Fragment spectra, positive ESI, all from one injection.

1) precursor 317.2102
95.086 61 C7H11+
107.084 45 C8H11+
117.068 70
119.085 87 C9H11+ loss of C11H18O3
121.100 65 C9H13+ loss of C11H16O3
131.085 124 C10H11+ loss of C10H18O3
133.064 194 C9H9O+ loss of C11H20O2
133.101 64 C10H13+ loss of C10H16O3
145.099 66
147.079 135 C10H11O+ loss of C10H18O2
147.116 60 C11H15+ loss of C9H14O3
149.096 999 C10H13O+ loss of C10H16O2
150.099 78
155.087 82
157.101 88 C12H13+ loss of C8H16O3
159.117 53 C12H15+ loss of C8H14O3
161.130 50
171.116 48 C13H15+ loss of C7H14O3
173.130 55
175.117 52
187.149 56
189.125 66
197.133 64
199.146 56
209.130 45
211.148 80 C16H19+ loss of C4H10O3
253.195 51 C19H25+ loss of CH2O2 + H2O
317.212 47 precursor
Assignment: Composition C20H29O3+; not identified further. tR 2.3 min.

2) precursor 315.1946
93.069 105 C7H9+
107.054 75
119.088 117
129.071 80
131.084 227 C10H11+ loss of C10H16O3
145.064 125 C10H9O+ loss of C10H18O2
147.078 324
149.095 182 C10H13O+ loss of C10H14O2
157.061 110
159.082 108
171.080 292 C12H11O+ loss of C8H16O2
173.099 79
181.097 173
185.131 82 C14H17+ loss of C6H10O3
187.111 999 C13H15O+ loss of C7H12O2
188.114 161
197.133 95
199.109 226
199.148 78 C15H19+ loss of C5H8O3
209.126 157
211.149 99 C16H19+ loss of C4H8O3
213.129 128
225.160 83
227.137 122
251.182 108
269.187 100
271.223 71
315.194 73 precursor
Assignment: Composition C20H27O3+; not identified further. tR 2.7 min.
Structure candidates for C20H26O3 [M+H]+, most likely first: CC(C)c1ccc2c(c1)C(=O)CC1C(C)(C(=O)O)CCCC21C 11%; not listed 89%

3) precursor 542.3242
86.097 139
104.106 148 C5H14NO+
113.098 82
124.999 190 C2H6O4P+
139.115 68
147.081 73 C10H11O+
149.131 113 C11H17+
161.095 101 C11H13O+
161.137 66
165.095 68
175.149 73
184.073 999 C5H15NO4P+
185.079 97 C9H13O4+
187.108 70
187.147 99 C14H19+
188.071 84
229.196 77
237.152 82
240.099 117
308.697 68
315.203 68
318.195 88
355.191 80
383.196 68 C20H32O5P+ loss of C8H17NO2
437.253 66
481.151 97
522.281 68
525.307 71
Assignment: [M+H]+ of LPC 20:5, C28H48NO7P (rule-based lipid annotation). tR 3.2 min.

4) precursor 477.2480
105.069 61 C8H9+
109.100 92 C8H13+
113.023 56 C5H5O3+
119.085 46 C9H11+
121.100 109 C9H13+
123.116 79 C9H15+
131.033 48 C5H7O4+
133.100 191 C10H13+
135.116 76 C10H15+
143.085 49 C11H11+
145.100 68 C11H13+
147.117 287 C11H15+
157.100 67 C12H13+
159.116 116 C12H15+
161.132 100 C12H17+
171.116 78 C13H15+
173.132 140 C13H17+
185.132 116 C14H17+
193.122 153 C12H17O2+
199.148 202 C15H19+
213.162 73 C16H21+
217.121 47 C14H17O2+
245.153 61 C16H21O2+
255.210 999 C19H27+
256.213 203
283.205 120 C20H27O+ loss of C6H10O7
301.215 498 C20H29O2+ loss of C6H8O6
302.219 89
Assignment: Composition C26H37O8+; not identified further. tR 2.5 min.

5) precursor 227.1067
91.054 174 C7H7+ loss of C8H8O2
103.053 176
115.053 79 C9H7+ loss of C6H8O2
121.065 298 C8H9O+ loss of C7H6O
134.037 163
141.071 142
152.062 348
153.067 96
157.062 80
165.070 999 C13H9+ loss of C2H6O2
166.076 433
167.083 233
169.063 135 C12H9O+ loss of C3H6O
176.062 210 C14H8+•
177.069 257 C14H9+ loss of CH6O2
178.077 392 C14H10+•
180.098 83
181.063 162 C13H9O+ loss of C2H6O
182.069 87
183.078 118
194.072 584 C14H10O+•
195.077 228
196.084 112
197.055 91
209.097 109
211.074 223 C14H11O2+ loss of CH4
212.082 260 C14H12O2+•
227.108 123 precursor
Assignment: Composition C15H15O2+; not identified further. Class: Stilbenes. May be an in-source fragment. tR 2.4 min.

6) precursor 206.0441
91.054 79 C7H7+ loss of C3HNO4
92.051 43
103.054 37
104.049 58 C7H6N+ loss of C3H2O4
105.034 89 C7H5O+ loss of C3H3NO3
115.052 160
116.054 61
117.056 100 C8H7N+•
118.064 511 C8H8N+ loss of C2O4
119.067 75
120.077 61
130.065 113
131.073 33
132.044 999 C8H6NO+ loss of C2H2O3
132.079 162
133.047 211
142.067 89
143.072 254
144.079 134
145.085 57
146.058 231
147.057 57
158.064 40
160.039 204 C9H6NO2+ loss of CH2O2
170.056 46
178.049 755 C9H8NO3+ loss of CO
179.051 140
188.071 63
Assignment: C10H8NO4+; most likely C10H7NO4 as [M+H]+. No structure assigned. tR 1.5 min.
Structure candidates for C10H7NO4 [M+H]+, most likely first: xanthurenic acid, O=C(O)c1cc(O)c2cccc(O)c2n1 23%; 3-hydroxykynurenic acid, O=C(O)c1[nH]c2ccccc2c(=O)c1O 3%; not listed 74%

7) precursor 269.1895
91.053 383
109.099 234
117.070 361 C9H9+ loss of C10H16O
119.085 999 C9H11+ loss of C10H14O
129.070 396 C10H9+ loss of C9H16O
131.085 311 C10H11+ loss of C9H14O
141.070 240 C11H9+ loss of C8H16O
142.077 176 C11H10+•
143.086 195 C11H11+ loss of C8H14O
145.100 454 C11H13+ loss of C8H12O
147.079 489 C10H11O+ loss of C9H14
153.069 205 C12H9+ loss of C7H16O
154.075 284
155.084 390 C12H11+ loss of C7H14O
156.091 149
157.099 193
159.116 189 C12H15+ loss of C7H10O
165.068 176
169.098 412
170.107 170
181.101 228 C14H13+ loss of C5H12O
183.115 230
187.111 253 C13H15O+ loss of C6H10
195.114 288
199.109 178
209.138 160
211.113 365
213.127 197 C15H17O+ loss of C4H8
Assignment: Composition C19H25O+; not identified further. tR 2.2 min.
Structure candidates, most likely first: 7a hydroxy dhea, CC12CCC3C(C(O)C=C4CC(O)CCC43C)C1CCC2=O as [M+H-2H2O]+ 7%; CC12CCC3C(C=CC4=CC=CCC43C)C1CCC2=O as [M+H]+ 4%; not listed 89%

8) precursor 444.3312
85.028 658 C4H5O2+
93.070 87 C7H9+
95.085 61 C7H11+
109.099 69
121.100 60 C9H13+
125.096 78 C8H13O+
131.088 62
133.100 62 C10H13+
135.116 137 C10H15+
139.111 63 C9H15O+
144.102 205 C7H14NO2+
149.131 107 C11H17+
153.124 106
167.140 97
203.104 60 C13H15O2+
205.194 332 C15H25+
223.204 340 C15H27O+
224.209 60
233.192 71
251.201 78
269.209 99 C16H29O3+ loss of C8H17NO3
287.220 557 C16H31O4+ loss of C8H15NO2
288.224 101
325.236 275 C19H33O4+ loss of C5H13NO2
353.231 160
354.233 70
371.240 90 C20H35O6+ loss of C4H11N
444.330 999 precursor
Assignment: Level 3: CAR 17:1;O2 | C24H45NO6 | [M+H]+. Only the carbons, unsaturation and extra oxygens of the chain are known. tR 3.1 min.

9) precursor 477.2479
107.087 162
109.101 263 C8H13+
113.023 119 C5H5O3+
119.084 110
121.100 382 C9H13+
123.115 132 C9H15+
131.034 107
133.100 464 C10H13+
135.117 307
139.111 147 C9H15O+
143.084 170 C11H11+
145.102 170
147.116 577 C11H15+
149.131 117 C11H17+
157.101 153 C12H13+
161.131 204 C12H17+
165.128 117
171.116 160 C13H15+
173.131 382 C13H17+
185.131 192 C14H17+
193.120 402
199.146 223 C15H19+
213.164 113
227.176 130
255.208 999 C19H27+
256.213 374
301.214 464 C20H29O2+ loss of C6H8O6
302.219 159
Assignment: Composition C26H37O8+; not identified further. tR 3.2 min.

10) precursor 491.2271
131.085 21
147.080 39
171.080 31
187.112 999 C13H15O+
188.115 119
199.112 78 C14H15O+
209.132 29
213.128 65 C15H17O+
227.142 68 C16H19O+
227.179 21
269.189 109 C19H25O+
270.193 26
273.148 21
315.195 977 C20H27O3+ loss of C6H8O6
316.198 238
317.205 46
Assignment: C26H35O9+; most likely C26H34O9 as [M+H]+. No structure assigned. tR 2.7 min.
Structure candidates for C26H34O9 [M+H]+, most likely first: CC(C)c1ccc2c(c1)C(=O)CC1C(C)(C(=O)OC3OC(C(=O)O)C(O)C(O)C3O)CCCC21C (in silico) 19%; not listed 81%

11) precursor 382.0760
99.008 56
101.024 83
113.019 59
119.055 79
120.074 68
125.032 58
136.059 209 C4H10NO4+
138.053 79 C7H8NO2+
147.057 86
160.039 288 C9H6NO2+
162.052 86
162.076 135
173.084 110
174.133 58
178.049 851 C9H8NO3+
179.053 91
188.036 137
188.110 113
189.068 67 C15H9+ loss of CH7NO10
201.123 64
206.044 999 C10H8NO4+ loss of C6H8O6
207.050 110
220.116 70
234.064 85
252.073 445
253.042 58
272.116 58
320.105 64
Assignment: C16H16NO10+; most likely C16H15NO10 as [M+H]+. No structure assigned. tR 1.0 min.

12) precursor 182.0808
76.882 75
84.958 183
89.037 97
91.053 999 C7H7+ loss of C2H5NO3
92.056 110
93.045 73
95.030 73
95.048 431
96.055 73
98.988 71
107.049 258 C7H7O+ loss of C2H5NO2
110.004 99
110.058 75
111.089 69
118.064 114 C8H8N+ loss of CH2O2 + H2O
118.090 71
118.964 69
119.048 650 C8H7O+ loss of CH5NO2
123.042 338
132.929 73
135.000 101
135.062 75
136.074 487 C8H10NO+ loss of CH2O2
139.036 80
146.109 69
147.022 75
148.045 71
174.983 77
Assignment: Composition C9H12NO3+; not identified further. tR 0.4 min.
Structure candidates for C9H11NO3 [M+H]+, most likely first: Tyrosine, NC(Cc1ccc(O)cc1)C(=O)O 21%; 3-Hydroxyphenylalanine, NC(Cc1cccc(O)c1)C(=O)O 5%; o-Tyrosine, NC(Cc1ccccc1O)C(=O)O 4%; not listed 70%

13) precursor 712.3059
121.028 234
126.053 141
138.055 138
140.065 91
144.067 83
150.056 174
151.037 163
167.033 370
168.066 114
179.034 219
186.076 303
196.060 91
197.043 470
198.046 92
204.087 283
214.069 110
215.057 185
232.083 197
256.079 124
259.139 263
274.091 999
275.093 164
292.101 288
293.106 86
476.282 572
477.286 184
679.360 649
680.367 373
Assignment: Unassigned. tR 0.9 min.

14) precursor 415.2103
93.070 43 C7H9+
95.087 57
97.064 33
98.066 40
103.039 54 C4H7O3+
107.065 49
107.085 284 C8H11+
109.098 36
111.116 34
117.071 126
119.085 999 C9H11+
119.112 43
120.089 147
121.101 106 C9H13+
125.039 34
133.063 63
133.097 60
135.080 158 C9H11O+
135.117 53 C10H15+
149.131 75 C11H17+
169.111 38
173.094 49 C10H14NaO+
175.145 37
187.148 56 C14H19+
201.165 47
210.077 35
213.165 55
215.184 38
Assignment: Best ion formula, uncertain: C22H32NaO6+. tR 3.1 min.

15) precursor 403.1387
91.053 43 C7H7+
117.069 117 C9H9+
121.063 70 C8H9O+
123.043 47 C7H7O2+
129.069 34
131.084 23
135.043 39
143.086 48 C11H11+
149.059 193 C9H9O2+
165.070 22
167.084 82
177.069 49 C14H9+
178.076 24
181.100 30
194.070 43
195.079 49 C14H11O+
196.086 20
199.112 37
209.098 44
212.081 66
213.087 21
227.106 999 C15H15O2+ loss of C6H8O6
228.109 149
229.113 20
292.107 28
Assignment: C21H23O8+; most likely C21H22O8 as [M+H]+. No structure assigned. tR 2.4 min.
Structure candidates for C21H22O8 [M+H]+, most likely first: COc1cc(C=Cc2ccccc2)cc(OC2OC(C(=O)O)C(O)C(O)C2O)c1 (in silico) 15%; not listed 85%

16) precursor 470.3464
85.028 678 C4H5O2+
107.085 293 C8H11+
109.097 184
111.084 205
121.100 175 C9H13+
123.116 192 C9H15+
135.117 411 C10H15+
144.102 282 C7H14NO2+
147.116 223 C11H15+
149.131 366
159.116 128 C12H15+
161.131 156 C12H17+
165.127 148 C11H17O+
171.112 124
173.134 160
177.127 133 C12H17O+
195.137 180 C12H19O2+
231.212 239
241.193 176 C18H25+
249.218 210
259.202 222
260.207 131
277.217 693
278.218 182
361.235 208
379.245 353
380.255 126 C22H36O5+•
470.346 999 precursor
Assignment: Level 3: CAR 19:2;O2 | C26H47NO6 | [M+H]+. Only the carbons, unsaturation and extra oxygens of the chain are known. tR 3.3 min.

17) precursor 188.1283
80.062 39
85.094 33
91.051 85
92.061 58
93.044 50
93.068 241
94.910 36
95.085 999 C7H11+ loss of C2H7NO3
95.107 46
96.087 154
103.939 35
110.102 40
113.096 35
142.069 40
144.084 25
145.091 69
146.989 42
Assignment: Composition C9H18NO3+; not identified further. tR 2.1 min.

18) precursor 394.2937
79.043 71
85.028 999 C4H5O2+
85.083 71
87.026 76
93.068 243
94.072 109
96.089 73
115.054 73 C9H7+
119.084 162 C9H11+
121.101 160 C9H13+
131.089 76
135.117 225 C10H15+
141.017 84 C6H5O4+
144.100 340
147.112 88
149.097 109
157.049 94 C7H9O4+
161.130 155
163.111 113 C11H15O+
165.089 145
183.058 82
191.180 111 C14H23+
203.175 80
211.155 75
215.179 103 C16H23+ loss of C7H17NO4
237.120 75
289.083 88
394.295 558 precursor
Assignment: Lipid: CAR 16:3 (C23H39NO4, [M+H]+). tR 3.1 min.

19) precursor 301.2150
91.055 42
105.069 104 C8H9+ loss of C12H20O2
117.067 74
120.080 42
129.066 76
130.078 42
131.086 105 C10H11+ loss of C10H18O2
132.087 51
133.100 65 C10H13+ loss of C10H16O2
141.070 107 C11H9+ loss of C9H20O2
143.085 62 C11H11+ loss of C9H18O2
145.101 999 C11H13+ loss of C9H16O2
146.105 260
147.116 78 C11H15+ loss of C9H14O2
155.086 75 C12H11+ loss of C8H18O2
159.116 75 C12H15+ loss of C8H14O2
169.099 126
171.115 98 C13H15+ loss of C7H14O2
183.119 74
197.094 46
197.132 134 C15H17+ loss of C5H12O2
198.139 61
211.147 71 C16H19+ loss of C4H10O2
224.154 56
238.171 45
253.194 69 C19H25+ loss of CH4O2
284.176 100
299.200 233
Assignment: Composition C20H29O2+; not identified further. tR 2.8 min.

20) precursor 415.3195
93.071 217
97.100 233 C7H13+
105.071 193
107.085 197 C8H11+
109.099 203
119.085 215 C9H11+
121.100 190 C9H13+
123.115 193 C9H15+
131.084 176
133.099 304
145.100 531 C11H13+
147.120 263
157.102 312
159.115 326 C12H15+
171.116 223 C13H15+
173.132 274 C13H17+
175.147 186 C13H19+
183.117 215 C14H15+
185.134 209
187.152 280
199.148 243 C15H19+
213.162 430 C16H21+
217.156 184
227.178 407 C17H23+ loss of C10H20O3
241.195 316 C18H25+ loss of C9H18O3
255.210 235 C19H27+ loss of C8H16O3
397.308 999 C27H41O2+ loss of H2O
398.311 363
Assignment: Composition C27H43O3+; not identified further. Class: Steroids and steroid derivatives. tR 2.6 min.

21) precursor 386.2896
85.027 164
93.072 201
95.085 999 C7H11+
97.101 152 C7H13+
107.084 105
109.065 115
109.100 978 C8H13+
121.065 96 C8H9O+
123.116 340 C9H15+
133.101 124 C10H13+
144.101 457 C7H14NO2+
145.051 96
147.113 109
149.097 113
165.162 501 C12H21+
166.169 132
167.100 141
168.091 122
173.077 120
173.096 124 C12H13O+
183.114 201
183.173 604 C12H23O+
184.179 152
210.140 100 C16H18+•
211.119 111 C11H17NO3+•
225.173 92
369.240 147
386.286 645 precursor
Assignment: Composition C21H40NO5+; not identified further. tR 2.8 min.

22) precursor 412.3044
81.071 68
85.055 46
91.054 88 C7H7+
95.085 83 C7H11+
97.103 42
105.067 45
107.086 155 C8H11+
109.101 227 C8H13+
111.082 62
117.069 126 C9H9+
119.085 999 C9H11+
120.072 42
121.101 323 C9H13+
123.118 119
133.065 52 C9H9O+
135.061 52
135.079 129 C9H11O+
135.115 152
144.098 134
145.104 61
147.117 71
149.134 107
159.103 53
191.180 340
209.187 113
233.184 44
257.228 42
412.304 332 precursor
Assignment: Composition C23H42NO5+; not identified further. tR 3.0 min.

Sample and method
Organism or sample type: Mus musculus
Mass spectrometer: impact
Study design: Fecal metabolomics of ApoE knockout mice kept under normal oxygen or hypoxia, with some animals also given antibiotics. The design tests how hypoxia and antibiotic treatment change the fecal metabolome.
Material: feces
Genotype: ApoE knockout
Dataset: ApoE-Knockout Mice Hypoxia Antibiotics
Tags: Fecal, Mouse, Hypoxia
